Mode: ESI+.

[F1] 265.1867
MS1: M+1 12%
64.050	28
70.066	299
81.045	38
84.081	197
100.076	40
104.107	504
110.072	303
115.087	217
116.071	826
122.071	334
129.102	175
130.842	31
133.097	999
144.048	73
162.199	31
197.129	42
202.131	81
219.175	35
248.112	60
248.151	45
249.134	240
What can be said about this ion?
The ion is C10H25N4O4+. Likely class: Carboxylic acids and derivatives. It comes off at 14.7 min. Collision energy 35.
Peak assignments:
- 70.066: C4H8N+
- 84.081: C5H10N+
- 100.076: C5H10NO+
- 104.107: C5H14NO+
- 110.072: C5H8N3+
- 115.087: C5H11N2O+
- 116.071: C5H10NO2+
- 122.071: C6H8N3+
- 129.102: C6H13N2O+
- 133.097: C5H13N2O2+

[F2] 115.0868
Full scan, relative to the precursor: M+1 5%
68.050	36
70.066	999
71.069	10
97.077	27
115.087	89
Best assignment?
Likely formula C5H10N2O ([M+H]+, ion C5H11N2O+). It comes off at 14.7 min. Collision energy 35.
Ranked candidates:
- 3-aminopiperidin-2-one, NC1CCCNC1=O as [M+H]+: 0.23
- Ornithine, NCCCC(N)C(=O)O as [M+H-H2O]+: 0.18
- prolinamide, NC(=O)C1CCCN1 as [M+H]+: 0.11
- not listed: 0.48
Peak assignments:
- 70.066: C4H8N+
- 115.087: C5H11N2O+ precursor

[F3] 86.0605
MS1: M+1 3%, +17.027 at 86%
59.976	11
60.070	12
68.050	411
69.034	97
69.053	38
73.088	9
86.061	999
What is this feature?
The ion is C4H8NO+. It comes off at 14.7 min. Collision energy 35.
Ranked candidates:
- gamma-Aminobutyric acid, NCCCC(=O)O as [M+H-H2O]+: 0.14
- 2-Pyrrolidinone, OC1=NCCC1 as [M+H]+: 0.04
- not listed: 0.82
Peak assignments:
- 68.050: C4H6N+
- 69.034: C4H5O+
- 86.061: C4H8NO+ precursor

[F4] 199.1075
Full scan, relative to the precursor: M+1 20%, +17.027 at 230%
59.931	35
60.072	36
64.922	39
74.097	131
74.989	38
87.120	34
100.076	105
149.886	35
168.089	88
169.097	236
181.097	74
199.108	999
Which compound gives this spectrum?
The ion is C9H15N2O3+. It comes off at 14.7 min. Collision energy 35.
Peak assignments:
- 74.097: C4H12N+
- 100.076: C5H10NO+
- 168.089: C8H12N2O2+•
- 169.097: C8H13N2O2+
- 181.097: C9H13N2O2+
- 199.108: C9H15N2O3+ precursor

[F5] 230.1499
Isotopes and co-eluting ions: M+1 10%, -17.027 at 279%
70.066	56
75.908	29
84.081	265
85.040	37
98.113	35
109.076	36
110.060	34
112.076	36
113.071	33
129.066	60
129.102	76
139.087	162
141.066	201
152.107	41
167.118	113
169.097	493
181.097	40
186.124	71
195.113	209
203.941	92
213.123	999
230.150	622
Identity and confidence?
Likely formula C10H19N3O3 ([M+H]+, ion C10H20N3O3+). It comes off at 14.7 min. Collision energy 35.
Ranked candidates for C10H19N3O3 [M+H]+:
- CC(O)C1NC(=O)C(CCCCN)NC1=O (in silico): 0.15
- not listed: 0.85
Peak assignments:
- 70.066: C4H8N+
- 84.081: C5H10N+
- 129.066: C5H9N2O2+
- 129.102: C6H13N2O+
- 139.087: C7H11N2O+
- 141.066: C6H9N2O2+
- 152.107: C9H14NO+
- 167.118: C9H15N2O+
- 169.097: C8H13N2O2+
- 181.097: C9H13N2O2+
- 186.124: C8H16N3O2+
- 195.113: C10H15N2O2+
- 213.123: C10H17N2O3+
- 230.150: C10H20N3O3+ precursor

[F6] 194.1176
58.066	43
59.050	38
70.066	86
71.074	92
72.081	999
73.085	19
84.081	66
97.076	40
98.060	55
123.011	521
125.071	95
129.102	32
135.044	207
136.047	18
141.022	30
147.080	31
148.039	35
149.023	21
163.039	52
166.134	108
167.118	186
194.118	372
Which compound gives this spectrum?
The ion is C11H16NO2+. It comes off at 14.7 min. Collision energy 35.
Ranked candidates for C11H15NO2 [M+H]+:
- 3,4-Methylenedioxy-N-methylamphetamine (MDMA), CNC(C)Cc1ccc2c(c1)OCO2: 0.27
- 1,3-Benzodioxolylbutanamine, CCC(N)Cc1ccc2c(c1)OCO2: 0.06
- not listed: 0.67
Peak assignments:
- 58.066: C3H8N+
- 70.066: C4H8N+
- 72.081: C4H10N+
- 84.081: C5H10N+
- 98.060: C5H8NO+
- 135.044: C8H7O2+
- 194.118: C11H16NO2+ precursor

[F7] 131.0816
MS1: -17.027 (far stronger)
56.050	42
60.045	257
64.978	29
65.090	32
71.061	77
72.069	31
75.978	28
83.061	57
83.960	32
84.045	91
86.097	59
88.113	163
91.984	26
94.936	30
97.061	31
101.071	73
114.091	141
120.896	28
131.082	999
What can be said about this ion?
The ion is C5H11N2O2+. It comes off at 14.7 min. Collision energy 35.
Peak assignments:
- 56.050: C3H6N+
- 60.045: C2H6NO+
- 71.061: C3H7N2+
- 83.061: C4H7N2+
- 84.045: C4H6NO+
- 101.071: C4H9N2O+
- 131.082: C5H11N2O2+ precursor

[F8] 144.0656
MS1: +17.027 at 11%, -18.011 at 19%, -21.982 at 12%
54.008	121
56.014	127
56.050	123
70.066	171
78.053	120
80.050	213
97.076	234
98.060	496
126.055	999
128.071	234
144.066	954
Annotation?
Likely formula C6H9NO3 ([M+H]+, ion C6H10NO3+). It comes off at 14.7 min. Collision energy 35.
Peak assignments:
- 56.014: C2H2NO+
- 56.050: C3H6N+
- 70.066: C4H8N+
- 80.050: C5H6N+
- 98.060: C5H8NO+
- 126.055: C6H8NO2+
- 144.066: C6H10NO3+ precursor

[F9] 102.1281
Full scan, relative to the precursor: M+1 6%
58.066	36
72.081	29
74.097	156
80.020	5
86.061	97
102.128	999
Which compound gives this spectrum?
The ion is C6H16N+. Likely class: Organonitrogen compounds. It comes off at 14.7 min. Collision energy 35.
Ranked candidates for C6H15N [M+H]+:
- Triethylamine, CCN(CC)CC: 0.41
- hexylamine, CCCCCCN: 0.13
- methanidyl(pentan-2-yl)azanium, [CH2-][NH2+]C(C)CCC: 0.07
- not listed: 0.39
Peak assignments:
- 58.066: C3H8N+
- 72.081: C4H10N+
- 74.097: C4H12N+
- 102.128: C6H16N+ precursor

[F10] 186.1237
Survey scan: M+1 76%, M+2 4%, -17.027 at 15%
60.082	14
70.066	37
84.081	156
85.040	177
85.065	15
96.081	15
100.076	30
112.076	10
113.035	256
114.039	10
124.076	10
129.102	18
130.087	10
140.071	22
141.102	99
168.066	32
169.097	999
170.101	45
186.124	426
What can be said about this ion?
Unassigned. It comes off at 14.7 min. Collision energy 35.

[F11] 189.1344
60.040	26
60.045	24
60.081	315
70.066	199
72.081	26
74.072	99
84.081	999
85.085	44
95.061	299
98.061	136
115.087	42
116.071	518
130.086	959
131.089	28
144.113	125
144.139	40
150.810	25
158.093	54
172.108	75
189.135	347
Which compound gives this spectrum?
The ion is C7H17N4O2+. Likely class: Carboxylic acids and derivatives. It comes off at 14.7 min. Collision energy 35.
Peak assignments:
- 60.081: C3H10N+
- 70.066: C4H8N+
- 84.081: C5H10N+
- 95.061: C5H7N2+
- 98.061: C5H8NO+
- 115.087: C5H11N2O+
- 116.071: C5H10NO2+
- 130.086: C6H12NO2+
- 144.113: C6H14N3O+
- 158.093: C6H12N3O2+
- 172.108: C7H14N3O2+
- 189.135: C7H17N4O2+ precursor

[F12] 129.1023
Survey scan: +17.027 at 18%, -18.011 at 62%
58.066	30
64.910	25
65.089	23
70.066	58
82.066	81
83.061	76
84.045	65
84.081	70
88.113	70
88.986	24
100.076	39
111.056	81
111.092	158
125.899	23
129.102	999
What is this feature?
The ion is C6H13N2O+. May be an in-source fragment. It comes off at 14.7 min. Collision energy 35.
Peak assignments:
- 58.066: C3H8N+
- 70.066: C4H8N+
- 82.066: C5H8N+
- 83.061: C4H7N2+
- 84.045: C4H6NO+
- 84.081: C5H10N+
- 100.076: C5H10NO+
- 111.092: C6H11N2+
- 129.102: C6H13N2O+ precursor

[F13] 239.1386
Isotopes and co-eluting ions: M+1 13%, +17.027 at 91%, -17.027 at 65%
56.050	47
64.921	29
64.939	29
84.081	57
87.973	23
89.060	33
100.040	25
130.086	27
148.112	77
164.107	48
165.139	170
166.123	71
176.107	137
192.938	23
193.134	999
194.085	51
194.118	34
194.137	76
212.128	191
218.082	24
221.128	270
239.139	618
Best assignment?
The ion is C12H19N2O3+. It comes off at 14.8 min. Collision energy 35.
Peak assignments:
- 56.050: C3H6N+
- 84.081: C5H10N+
- 148.112: C10H14N+
- 164.107: C10H14NO+
- 165.139: C10H17N2+
- 166.123: C10H16NO+
- 176.107: C11H14NO+
- 193.134: C11H17N2O+
- 212.128: C11H18NO3+
- 221.128: C12H17N2O2+
- 239.139: C12H19N2O3+ precursor

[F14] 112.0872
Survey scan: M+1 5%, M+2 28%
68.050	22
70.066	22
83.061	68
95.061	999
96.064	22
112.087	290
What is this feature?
Best structure, with high confidence: Histamine, NCCc1c[nH]cn1 (C5H9N3, [M+H]+). Likely class: Organonitrogen compounds. It comes off at 14.8 min. Collision energy 35.
Ranked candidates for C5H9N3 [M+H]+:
- Histamine, NCCc1c[nH]cn1: 0.97
- not listed: 0.03
Peak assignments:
- 83.061: C4H7N2+
- 95.061: C5H7N2+
- 112.087: C5H10N3+ precursor

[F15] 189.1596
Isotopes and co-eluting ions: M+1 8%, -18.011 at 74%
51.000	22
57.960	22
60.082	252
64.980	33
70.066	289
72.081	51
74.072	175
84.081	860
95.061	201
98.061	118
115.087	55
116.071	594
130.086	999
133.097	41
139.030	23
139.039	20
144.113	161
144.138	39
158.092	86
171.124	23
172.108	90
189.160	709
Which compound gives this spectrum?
The ion is C9H21N2O2+. Likely class: Carboxylic acids and derivatives. It comes off at 14.8 min. Collision energy 35.
Peak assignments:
- 60.082: C3H10N+
- 70.066: C4H8N+
- 72.081: C4H10N+
- 84.081: C5H10N+
- 95.061: C5H7N2+
- 98.061: C5H8NO+
- 115.087: C5H11N2O+
- 116.071: C5H10NO2+
- 130.086: C6H12NO2+
- 133.097: C5H13N2O2+
- 189.160: C9H21N2O2+ precursor

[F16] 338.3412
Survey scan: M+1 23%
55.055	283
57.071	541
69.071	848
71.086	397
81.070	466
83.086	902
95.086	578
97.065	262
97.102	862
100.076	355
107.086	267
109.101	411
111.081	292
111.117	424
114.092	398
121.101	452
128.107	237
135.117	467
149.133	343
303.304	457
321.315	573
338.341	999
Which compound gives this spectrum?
The ion is C22H44NO+. Likely class: Fatty Acyls. It comes off at 14.8 min. Collision energy 35.
Peak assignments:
- 55.055: C4H7+
- 57.071: C4H9+
- 69.071: C5H9+
- 71.086: C5H11+
- 81.070: C6H9+
- 83.086: C6H11+
- 95.086: C7H11+
- 97.065: C6H9O+
- 97.102: C7H13+
- 100.076: C5H10NO+
- 107.086: C8H11+
- 109.101: C8H13+
- 111.081: C7H11O+
- 111.117: C8H15+
- 114.092: C6H12NO+
- 121.101: C9H13+
- 128.107: C7H14NO+
- 135.117: C10H15+
- 149.133: C11H17+
- 338.341: C22H44NO+ precursor

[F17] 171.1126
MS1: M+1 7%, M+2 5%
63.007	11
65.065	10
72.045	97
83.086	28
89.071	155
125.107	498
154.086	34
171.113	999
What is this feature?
Likely formula C8H14N2O2 ([M+H]+, ion C8H15N2O2+). Likely class: Carboxylic acids and derivatives. It comes off at 14.8 min. Collision energy 35.
Peak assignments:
- 72.045: C3H6NO+
- 83.086: C6H11+
- 89.071: C3H9N2O+
- 125.107: C7H13N2+
- 154.086: C8H12NO2+
- 171.113: C8H15N2O2+ precursor

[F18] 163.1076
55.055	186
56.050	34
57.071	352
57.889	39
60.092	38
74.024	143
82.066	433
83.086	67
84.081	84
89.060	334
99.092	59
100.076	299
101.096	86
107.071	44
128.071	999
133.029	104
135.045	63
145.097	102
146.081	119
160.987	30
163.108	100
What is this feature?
Likely formula C6H14N2O3 ([M+H]+, ion C6H15N2O3+). Likely class: Carboxylic acids and derivatives. It comes off at 14.8 min. Collision energy 35.
Ranked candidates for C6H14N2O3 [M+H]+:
- 5-hydroxylysine, NCC(O)CCC(N)C(=O)O: 0.44
- 2,6-diamino-6-hydroxyhexanoic acid, NC(O)CCCC(N)C(=O)O: 0.13
- 4-hydroxylysine, NCCC(O)CC(N)C(=O)O: 0.05
- not listed: 0.38
Peak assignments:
- 55.055: C4H7+
- 57.071: C4H9+
- 74.024: C2H4NO2+
- 82.066: C5H8N+
- 84.081: C5H10N+
- 89.060: C4H9O2+
- 99.092: C5H11N2+
- 100.076: C5H10NO+
- 107.071: C4H11O3+
- 128.071: C6H10NO2+
- 145.097: C6H13N2O2+
- 146.081: C6H12NO3+
- 163.108: C6H15N2O3+ precursor

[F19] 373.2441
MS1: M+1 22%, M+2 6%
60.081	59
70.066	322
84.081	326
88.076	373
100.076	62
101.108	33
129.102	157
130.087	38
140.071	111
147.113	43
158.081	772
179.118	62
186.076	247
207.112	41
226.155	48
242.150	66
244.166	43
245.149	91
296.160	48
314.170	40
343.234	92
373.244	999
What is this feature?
Ion formula probably C17H33N4O5+. It comes off at 14.8 min. Collision energy 35.
Peak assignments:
- 60.081: C3H10N+
- 70.066: C4H8N+
- 84.081: C5H10N+
- 88.076: C4H10NO+
- 100.076: C5H10NO+
- 101.108: C5H13N2+
- 129.102: C6H13N2O+
- 130.087: C6H12NO2+
- 140.071: C7H10NO2+
- 147.113: C6H15N2O2+
- 158.081: C7H12NO3+
- 179.118: C10H15N2O+
- 186.076: C8H12NO4+
- 226.155: C11H20N3O2+
- 242.150: C11H20N3O3+
- 244.166: C11H22N3O3+
- 245.149: C11H21N2O4+
- 343.234: C16H31N4O4+
- 373.244: C17H33N4O5+ precursor

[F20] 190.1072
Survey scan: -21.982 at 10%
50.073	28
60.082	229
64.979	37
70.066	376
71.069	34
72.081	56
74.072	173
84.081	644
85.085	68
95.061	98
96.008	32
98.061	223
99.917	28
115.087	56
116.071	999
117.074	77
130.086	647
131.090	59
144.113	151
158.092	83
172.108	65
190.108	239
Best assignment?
The ion is C8H16NO4+. Likely class: Carboxylic acids and derivatives. It comes off at 14.8 min. Collision energy 35.
Peak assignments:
- 60.082: C3H10N+
- 70.066: C4H8N+
- 72.081: C4H10N+
- 84.081: C5H10N+
- 98.061: C5H8NO+
- 116.071: C5H10NO2+
- 130.086: C6H12NO2+
- 190.108: C8H16NO4+ precursor

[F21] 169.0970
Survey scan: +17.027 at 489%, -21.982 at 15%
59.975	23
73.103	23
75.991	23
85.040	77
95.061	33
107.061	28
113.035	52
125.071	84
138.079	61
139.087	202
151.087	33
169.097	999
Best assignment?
The ion is C8H13N2O2+. It comes off at 14.8 min. Collision energy 35.
Peak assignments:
- 85.040: C3H5N2O+
- 95.061: C5H7N2+
- 107.061: C6H7N2+
- 113.035: C4H5N2O2+
- 125.071: C6H9N2O+
- 138.079: C7H10N2O+•
- 139.087: C7H11N2O+
- 151.087: C8H11N2O+
- 169.097: C8H13N2O2+ precursor

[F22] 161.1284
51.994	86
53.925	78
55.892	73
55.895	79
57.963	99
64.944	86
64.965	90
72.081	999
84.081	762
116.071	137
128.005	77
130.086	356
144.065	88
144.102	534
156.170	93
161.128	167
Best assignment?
The ion is C7H17N2O2+. It comes off at 14.8 min. Collision energy 35.
Peak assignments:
- 72.081: C4H10N+
- 84.081: C5H10N+
- 116.071: C5H10NO2+
- 130.086: C6H12NO2+
- 144.102: C7H14NO2+
- 161.128: C7H17N2O2+ precursor

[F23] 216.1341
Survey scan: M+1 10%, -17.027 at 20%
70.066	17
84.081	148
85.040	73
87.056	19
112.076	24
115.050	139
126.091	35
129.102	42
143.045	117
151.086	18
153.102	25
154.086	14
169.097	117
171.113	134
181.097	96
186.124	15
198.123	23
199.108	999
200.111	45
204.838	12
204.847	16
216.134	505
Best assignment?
The ion is C9H18N3O3+. Likely class: Carboxylic acids and derivatives. It comes off at 14.8 min. Collision energy 35.
Peak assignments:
- 84.081: C5H10N+
- 85.040: C3H5N2O+
- 115.050: C4H7N2O2+
- 129.102: C6H13N2O+
- 143.045: C5H7N2O3+
- 169.097: C8H13N2O2+
- 171.113: C8H15N2O2+
- 181.097: C9H13N2O2+
- 199.108: C9H15N2O3+
- 216.134: C9H18N3O3+ precursor

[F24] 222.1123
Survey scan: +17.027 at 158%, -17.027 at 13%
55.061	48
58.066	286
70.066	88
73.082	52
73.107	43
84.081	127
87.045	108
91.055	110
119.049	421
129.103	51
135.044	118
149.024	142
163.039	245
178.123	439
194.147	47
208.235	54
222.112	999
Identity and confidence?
The ion is C12H16NO3+. It comes off at 14.8 min. Collision energy 35.
Ranked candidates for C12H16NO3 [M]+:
- C[N+](C)(C)CC(=O)c1ccc(C(=O)O)cc1 (in silico): 0.09
- C[N+](C)(C)C(C(=O)O)C(=O)c1ccccc1 (in silico): 0.07
- not listed: 0.84
Peak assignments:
- 58.066: C3H8N+
- 70.066: C4H8N+
- 84.081: C5H10N+
- 87.045: C4H7O2+
- 91.055: C7H7+
- 119.049: C8H7O+
- 135.044: C8H7O2+
- 149.024: C8H5O3+
- 163.039: C9H7O3+
- 178.123: C11H16NO+
- 222.112: C12H16NO3+ precursor

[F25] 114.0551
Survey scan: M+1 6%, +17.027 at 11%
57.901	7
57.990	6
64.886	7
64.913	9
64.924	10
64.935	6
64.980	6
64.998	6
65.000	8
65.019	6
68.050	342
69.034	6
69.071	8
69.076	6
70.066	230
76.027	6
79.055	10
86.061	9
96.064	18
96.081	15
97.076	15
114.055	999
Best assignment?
Likely formula C5H7NO2 ([M+H]+, ion C5H8NO2+). Likely class: Carboxylic acids and derivatives. It comes off at 14.8 min. Collision energy 35.
Ranked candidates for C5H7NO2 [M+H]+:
- 3,4-Dihydro-2H-pyrrole-5-carboxylic acid, O=C(O)C1=NCCC1: 0.26
- not listed: 0.74
Peak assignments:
- 68.050: C4H6N+
- 70.066: C4H8N+
- 114.055: C5H8NO2+ precursor

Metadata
Organism: Bacteroides thetaiotaomicron
Mass spectrometer: Thermo Q-Exactive HF
Treatment: 13C-labelled inulin tracer
Method: HILIC-HRMS
Time: 24 h
Material: microbial cells
Strain: ATCC 29148
This injection: sample source: Bacteroides thetaiotaomicron cells
Title: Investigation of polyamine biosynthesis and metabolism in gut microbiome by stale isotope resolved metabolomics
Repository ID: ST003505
